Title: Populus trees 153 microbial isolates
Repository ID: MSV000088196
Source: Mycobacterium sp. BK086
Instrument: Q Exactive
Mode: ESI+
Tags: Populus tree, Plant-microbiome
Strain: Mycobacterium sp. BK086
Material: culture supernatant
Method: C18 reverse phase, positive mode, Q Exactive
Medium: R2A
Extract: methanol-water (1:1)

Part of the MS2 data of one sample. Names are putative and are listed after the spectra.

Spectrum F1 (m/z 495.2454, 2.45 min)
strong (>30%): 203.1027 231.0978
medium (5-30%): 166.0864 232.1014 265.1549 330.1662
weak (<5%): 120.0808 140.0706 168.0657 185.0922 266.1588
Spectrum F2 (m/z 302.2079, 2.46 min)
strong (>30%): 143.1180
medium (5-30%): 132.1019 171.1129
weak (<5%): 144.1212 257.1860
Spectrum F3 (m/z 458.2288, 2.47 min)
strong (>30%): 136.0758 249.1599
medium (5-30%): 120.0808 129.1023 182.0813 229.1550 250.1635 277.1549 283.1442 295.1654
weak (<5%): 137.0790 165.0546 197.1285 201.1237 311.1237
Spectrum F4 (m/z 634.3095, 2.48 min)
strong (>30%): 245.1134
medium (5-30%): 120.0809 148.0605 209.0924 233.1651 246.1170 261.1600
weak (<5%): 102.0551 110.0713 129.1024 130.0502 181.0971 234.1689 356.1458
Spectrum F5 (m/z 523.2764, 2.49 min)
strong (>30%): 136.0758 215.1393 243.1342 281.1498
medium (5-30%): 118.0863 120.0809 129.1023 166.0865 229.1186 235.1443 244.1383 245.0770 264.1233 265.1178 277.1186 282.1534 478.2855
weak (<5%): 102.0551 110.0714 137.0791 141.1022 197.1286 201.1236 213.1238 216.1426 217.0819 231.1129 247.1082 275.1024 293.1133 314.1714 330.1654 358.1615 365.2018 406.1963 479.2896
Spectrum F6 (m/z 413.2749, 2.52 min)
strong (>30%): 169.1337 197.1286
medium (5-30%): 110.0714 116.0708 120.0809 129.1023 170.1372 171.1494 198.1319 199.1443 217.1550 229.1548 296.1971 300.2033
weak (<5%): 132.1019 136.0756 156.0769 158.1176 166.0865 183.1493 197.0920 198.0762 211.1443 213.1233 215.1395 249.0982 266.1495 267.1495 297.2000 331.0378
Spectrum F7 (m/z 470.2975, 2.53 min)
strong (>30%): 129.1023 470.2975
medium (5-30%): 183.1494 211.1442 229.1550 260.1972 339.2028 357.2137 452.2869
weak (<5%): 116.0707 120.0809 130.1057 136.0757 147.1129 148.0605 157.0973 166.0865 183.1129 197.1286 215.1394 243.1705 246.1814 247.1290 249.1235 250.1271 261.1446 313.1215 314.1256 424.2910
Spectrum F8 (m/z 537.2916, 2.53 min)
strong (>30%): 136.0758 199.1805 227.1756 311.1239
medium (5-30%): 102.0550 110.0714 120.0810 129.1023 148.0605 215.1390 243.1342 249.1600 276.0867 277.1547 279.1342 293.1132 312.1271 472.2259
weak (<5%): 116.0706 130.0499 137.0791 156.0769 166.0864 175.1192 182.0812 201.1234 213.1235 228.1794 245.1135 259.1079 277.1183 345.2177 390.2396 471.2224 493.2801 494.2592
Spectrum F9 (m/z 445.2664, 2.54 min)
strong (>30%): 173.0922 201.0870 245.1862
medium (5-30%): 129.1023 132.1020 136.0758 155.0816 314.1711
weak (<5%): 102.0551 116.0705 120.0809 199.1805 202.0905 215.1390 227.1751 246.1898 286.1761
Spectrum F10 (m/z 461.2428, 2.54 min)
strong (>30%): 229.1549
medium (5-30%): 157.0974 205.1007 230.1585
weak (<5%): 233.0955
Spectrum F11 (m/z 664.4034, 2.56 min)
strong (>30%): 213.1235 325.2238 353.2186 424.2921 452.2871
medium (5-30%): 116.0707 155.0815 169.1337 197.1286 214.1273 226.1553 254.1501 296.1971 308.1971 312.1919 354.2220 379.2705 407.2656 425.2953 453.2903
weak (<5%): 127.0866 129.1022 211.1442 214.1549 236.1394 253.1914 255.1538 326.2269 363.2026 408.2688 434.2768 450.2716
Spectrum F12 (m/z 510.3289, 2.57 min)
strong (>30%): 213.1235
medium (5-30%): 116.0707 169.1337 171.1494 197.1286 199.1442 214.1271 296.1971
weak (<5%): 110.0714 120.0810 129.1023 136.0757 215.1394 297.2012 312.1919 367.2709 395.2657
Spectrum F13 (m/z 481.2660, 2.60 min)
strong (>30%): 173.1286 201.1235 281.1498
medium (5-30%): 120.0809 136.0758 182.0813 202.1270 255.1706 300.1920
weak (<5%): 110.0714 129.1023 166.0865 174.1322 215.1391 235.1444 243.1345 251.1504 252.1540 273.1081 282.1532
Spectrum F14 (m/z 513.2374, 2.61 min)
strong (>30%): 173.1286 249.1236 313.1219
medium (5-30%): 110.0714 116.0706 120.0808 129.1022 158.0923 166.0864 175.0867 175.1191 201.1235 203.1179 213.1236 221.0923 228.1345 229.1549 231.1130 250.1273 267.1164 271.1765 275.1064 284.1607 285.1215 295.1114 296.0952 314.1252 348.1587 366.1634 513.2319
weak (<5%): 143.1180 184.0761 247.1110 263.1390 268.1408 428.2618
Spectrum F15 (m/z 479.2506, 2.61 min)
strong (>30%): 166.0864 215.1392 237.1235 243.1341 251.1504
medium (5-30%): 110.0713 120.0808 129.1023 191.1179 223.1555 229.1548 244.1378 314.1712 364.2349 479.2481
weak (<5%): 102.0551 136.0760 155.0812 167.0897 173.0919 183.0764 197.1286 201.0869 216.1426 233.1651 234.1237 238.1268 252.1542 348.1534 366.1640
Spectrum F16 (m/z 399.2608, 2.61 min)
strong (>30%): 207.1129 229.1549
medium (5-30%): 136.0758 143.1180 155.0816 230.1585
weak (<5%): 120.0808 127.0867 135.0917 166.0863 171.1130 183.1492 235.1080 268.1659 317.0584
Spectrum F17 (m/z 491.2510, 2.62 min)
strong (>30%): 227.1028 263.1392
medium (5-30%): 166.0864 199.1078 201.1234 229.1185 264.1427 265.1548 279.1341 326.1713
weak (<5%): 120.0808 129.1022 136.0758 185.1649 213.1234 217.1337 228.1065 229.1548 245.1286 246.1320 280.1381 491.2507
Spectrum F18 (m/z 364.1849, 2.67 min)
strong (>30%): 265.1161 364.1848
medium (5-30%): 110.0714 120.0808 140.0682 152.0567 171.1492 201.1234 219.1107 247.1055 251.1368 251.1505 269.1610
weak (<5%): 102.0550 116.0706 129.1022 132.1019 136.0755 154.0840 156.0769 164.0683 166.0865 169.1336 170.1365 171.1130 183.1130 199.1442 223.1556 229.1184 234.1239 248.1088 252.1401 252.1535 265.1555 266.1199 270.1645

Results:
F1 (495.2454): Likely formula C23H34N4O8 ([M+H]+, ion C23H35N4O8+).
Assigned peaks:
  166.0864 C9H12NO2+
  203.1027 C8H15N2O4+
  231.0978 C9H15N2O5+
  265.1549 C14H21N2O3+
  330.1662 C14H24N3O6+
Possible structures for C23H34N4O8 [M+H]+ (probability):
  CC(C)C(NC(=O)C(CCC(=O)O)NC(=O)C(N)C(C)O)C(=O)NC(Cc1ccccc1)C(=O)O (in silico): 17%
  not listed: 83%
F2 (302.2079): Likely formula C14H27N3O4 ([M+H]+, ion C14H28N3O4+). Likely class: Polypeptides. Estimated probability 0.95.
Assigned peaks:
  132.1019 C6H14NO2+
  143.1180 C7H15N2O+
  171.1129 C8H15N2O2+
Possible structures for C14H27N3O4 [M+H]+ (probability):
  Val-Ala-Ile, CCC(C)C(NC(=O)C(C)NC(=O)C(N)C(C)C)C(=O)O: 12%
  Val-Ala-Leu, CC(C)CC(NC(=O)C(C)NC(=O)C(N)C(C)C)C(=O)O: 9%
  not listed: 79%
F3 (458.2288): Likely formula C24H31N3O6 ([M+H]+, ion C24H32N3O6+). Likely class: Polypeptides. Estimated probability 1.00.
Assigned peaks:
  136.0758 C8H10NO+
  182.0813 C9H12NO3+
  229.1550 C11H21N2O3+
  249.1599 C14H21N2O2+
  277.1549 C15H21N2O3+
  283.1442 C17H19N2O2+
  295.1654 C15H23N2O4+
F4 (634.3095): Ion formula C30H44N5O10+; adduct and structure open. Likely class: Polypeptides. Estimated probability 0.97.
Assigned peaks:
  148.0605 C5H10NO4+
  209.0924 C10H13N2O3+
  233.1651 C14H21N2O+
  245.1134 C10H17N2O5+
  261.1600 C15H21N2O2+
F5 (523.2764): Likely formula C25H38N4O8 ([M+H]+, ion C25H39N4O8+).
Assigned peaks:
  102.0551 C4H8NO2+
  118.0863 C5H12NO2+
  136.0758 C8H10NO+
  166.0865 C9H12NO2+
  201.1236 C9H17N2O3+
  215.1393 C10H19N2O3+
  217.0819 C8H13N2O5+
  229.1186 C10H17N2O4+
  235.1443 C13H19N2O2+
  243.1342 C11H19N2O4+
  245.0770 C9H13N2O6+
  264.1233 C14H18NO4+
  265.1178 C13H17N2O4+
  277.1186 C14H17N2O4+
  281.1498 C14H21N2O4+
F6 (413.2749): Likely formula C20H36N4O5 ([M+H]+, ion C20H37N4O5+). Likely class: Polypeptides.
Assigned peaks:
  110.0714 C5H8N3+
  116.0708 C5H10NO2+
  166.0865 C9H12NO2+
  169.1337 C9H17N2O+
  171.1494 C9H19N2O+
  183.1493 C10H19N2O+
  197.1286 C10H17N2O2+
  199.1443 C10H19N2O2+
  211.1443 C11H19N2O2+
  217.1550 C10H21N2O3+
  229.1548 C11H21N2O3+
  296.1971 C15H26N3O3+
Possible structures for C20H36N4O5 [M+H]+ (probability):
  CC(C)C(NC(=O)C(NC(=O)C(NC(=O)C1CCCN1)C(C)C)C(C)C)C(=O)O (in silico): 19%
  not listed: 81%
F7 (470.2975): Ion formula C22H40N5O6+; adduct and structure open.
Assigned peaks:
  148.0605 C5H10NO4+
  157.0973 C7H13N2O2+
  183.1494 C10H19N2O+
  211.1442 C11H19N2O2+
  229.1550 C11H21N2O3+
  243.1705 C12H23N2O3+
  249.1235 C13H17N2O3+
  260.1972 C12H26N3O3+
  339.2028 C16H27N4O4+
  357.2137 C16H29N4O5+
  452.2869 C22H38N5O5+ (loss of H2O)
  470.2975 precursor
F8 (537.2916): Likely formula C26H40N4O8 ([M+H]+, ion C26H41N4O8+). Likely class: Polypeptides. Estimated probability 1.00.
Assigned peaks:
  102.0550 C4H8NO2+
  110.0714 C5H8N3+
  116.0706 C5H10NO2+
  130.0499 C5H8NO3+
  136.0758 C8H10NO+
  148.0605 C5H10NO4+
  166.0864 C9H12NO2+
  199.1805 C11H23N2O+
  215.1390 C10H19N2O3+
  227.1756 C12H23N2O2+
  243.1342 C11H19N2O4+
  249.1600 C14H21N2O2+
  276.0867 C14H14NO5+
  277.1547 C15H21N2O3+
  279.1342 C14H19N2O4+
  293.1132 C14H17N2O5+
  311.1239 C14H19N2O6+
  471.2224 C24H31N4O6+ (loss of C2H10O2)
F9 (445.2664): Likely formula C20H36N4O7 ([M+H]+, ion C20H37N4O7+). Likely class: Polypeptides. Estimated probability 1.00.
Assigned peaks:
  102.0551 C4H8NO2+
  132.1020 C6H14NO2+
  136.0758 C8H10NO+
  155.0816 C7H11N2O2+
  173.0922 C7H13N2O3+
  201.0870 C8H13N2O4+
  245.1862 C12H25N2O3+
  314.1711 C14H24N3O5+
F10 (461.2428): Ion formula C20H37N4O6S+; adduct and structure open. Likely class: Carboxylic acids and derivatives. Estimated probability 0.99.
Assigned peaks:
  157.0974 C7H13N2O2+
  229.1549 C11H21N2O3+
F11 (664.4034): Likely formula C32H53N7O8 ([M+H]+, ion C32H54N7O8+). Likely class: Polypeptides.
Assigned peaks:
  116.0707 C5H10NO2+
  155.0815 C7H11N2O2+
  169.1337 C9H17N2O+
  197.1286 C10H17N2O2+
  213.1235 C10H17N2O3+
  226.1553 C11H20N3O2+
  254.1501 C12H20N3O3+
  296.1971 C15H26N3O3+
  308.1971 C16H26N3O3+
  312.1919 C15H26N3O4+
  325.2238 C16H29N4O3+
  452.2871 C22H38N5O5+
F12 (510.3289): Likely formula C25H43N5O6 ([M+H]+, ion C25H44N5O6+). Likely class: Polypeptides.
Assigned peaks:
  116.0707 C5H10NO2+
  169.1337 C9H17N2O+
  171.1494 C9H19N2O+
  197.1286 C10H17N2O2+
  199.1442 C10H19N2O2+
  213.1235 C10H17N2O3+
  296.1971 C15H26N3O3+
Possible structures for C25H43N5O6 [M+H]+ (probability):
  CC(C)C(N)C(=O)NC(C(=O)NC(C(=O)N1CCCC1C(=O)N1CCCC1C(=O)O)C(C)C)C(C)C: 49%
  CC(C)C(N)C(=O)NC(C(=O)N1CCCC1C(=O)NC(C(=O)N1CCCC1C(=O)O)C(C)C)C(C)C: 3%
  not listed: 48%
F13 (481.2660): Likely formula C23H36N4O7 ([M+H]+, ion C23H37N4O7+). Likely class: Polypeptides. Estimated probability 0.99.
Assigned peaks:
  136.0758 C8H10NO+
  173.1286 C8H17N2O2+
  182.0813 C9H12NO3+
  201.1235 C9H17N2O3+
  255.1706 C13H23N2O3+
  281.1498 C14H21N2O4+
  300.1920 C14H26N3O4+
Possible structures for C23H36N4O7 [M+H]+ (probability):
  CCC(C)C(NC(=O)C(N)CO)C(=O)NC(C(=O)NC(Cc1ccc(O)cc1)C(=O)O)C(C)C (in silico): 6%
  CC(C)CC(NC(=O)C(N)CO)C(=O)NC(C(=O)NC(Cc1ccc(O)cc1)C(=O)O)C(C)C (in silico): 4%
  not listed: 90%
F14 (513.2374): Likely formula C23H36N4O7S ([M+H]+, ion C23H37N4O7S+). Likely class: Carboxylic acids and derivatives.
Assigned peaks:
  110.0714 C5H8N3+
  116.0706 C5H10NO2+
  143.1180 C7H15N2O+
  158.0923 C6H12N3O2+
  166.0864 C9H12NO2+
  173.1286 C8H17N2O2+
  175.0867 C10H11N2O+
  175.1191 C6H15N4O2+
  201.1235 C9H17N2O3+
  203.1179 C12H15N2O+
  213.1236 C10H17N2O3+
  221.0923 C11H13N2O3+
  228.1345 C10H18N3O3+
  229.1549 C11H21N2O3+
  231.1130 C13H15N2O2+
  249.1236 C13H17N2O3+
  271.1765 C12H23N4O3+
  284.1607 C13H22N3O4+
  295.1114 C14H19N2O3S+
  296.0952 C14H18NO4S+
  313.1219 C14H21N2O4S+
  366.1634 C21H24N3OS+
F15 (479.2506): Likely formula C23H34N4O7 ([M+H]+, ion C23H35N4O7+).
Assigned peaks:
  110.0713 C5H8N3+
  166.0864 C9H12NO2+
  183.0764 C8H11N2O3+
  191.1179 C11H15N2O+
  197.1286 C10H17N2O2+
  215.1392 C10H19N2O3+
  223.1555 C11H19N4O+
  229.1548 C11H21N2O3+
  237.1235 C12H17N2O3+
  243.1341 C11H19N2O4+
  251.1504 C12H19N4O2+
  314.1712 C14H24N3O5+
  479.2481 precursor
F16 (399.2608): Likely formula C19H34N4O5 ([M+H]+, ion C19H35N4O5+). Likely class: Polypeptides. Estimated probability 0.95.
Assigned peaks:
  136.0758 C8H10NO+
  143.1180 C7H15N2O+
  155.0816 C7H11N2O2+
  166.0863 C9H12NO2+
  207.1129 C11H15N2O2+
  229.1549 C11H21N2O3+
F17 (491.2510): Likely formula C24H34N4O7 ([M+H]+, ion C24H35N4O7+).
Assigned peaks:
  166.0864 C9H12NO2+
  199.1078 C9H15N2O3+
  201.1234 C9H17N2O3+
  217.1337 C13H17N2O+
  227.1028 C10H15N2O4+
  229.1185 C10H17N2O4+
  245.1286 C14H17N2O2+
  263.1392 C14H19N2O3+
  265.1548 C14H21N2O3+
  279.1341 C14H19N2O4+
  326.1713 C15H24N3O5+
  491.2507 precursor
Possible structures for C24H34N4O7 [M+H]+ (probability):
  CC(C)C(NC(=O)C(CCC(=O)O)NC(=O)C1CCCN1)C(=O)NC(Cc1ccccc1)C(=O)O (in silico): 13%
  not listed: 87%
F18 (364.1849): Likely formula C16H27N3O5 ([M+Na]+, ion C16H27N3NaO5+). Estimated probability 0.96.
Assigned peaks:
  102.0550 C4H8NO2+
  110.0714 C5H8N3+
  116.0706 C5H10NO2+
  132.1019 C6H14NO2+
  140.0682 C5H11NNaO2+
  154.0840 C6H13NNaO2+
  156.0769 C6H10N3O2+
  164.0683 C7H11NNaO2+
  166.0865 C9H12NO2+
  169.1336 C9H17N2O+
  171.1492 C9H19N2O+
  199.1442 C10H19N2O2+
  201.1234 C9H17N2O3+
  219.1107 C10H16N2NaO2+
  229.1184 C10H17N2O4+
  234.1239 C12H16N3O2+
  247.1055 C11H16N2NaO3+
  251.1368 C11H20N2NaO3+
  265.1161 C11H18N2NaO4+ (loss of C5H9NO)
  265.1555 C14H21N2O3+ (loss of C2H6NNaO2)
  364.1848 precursor
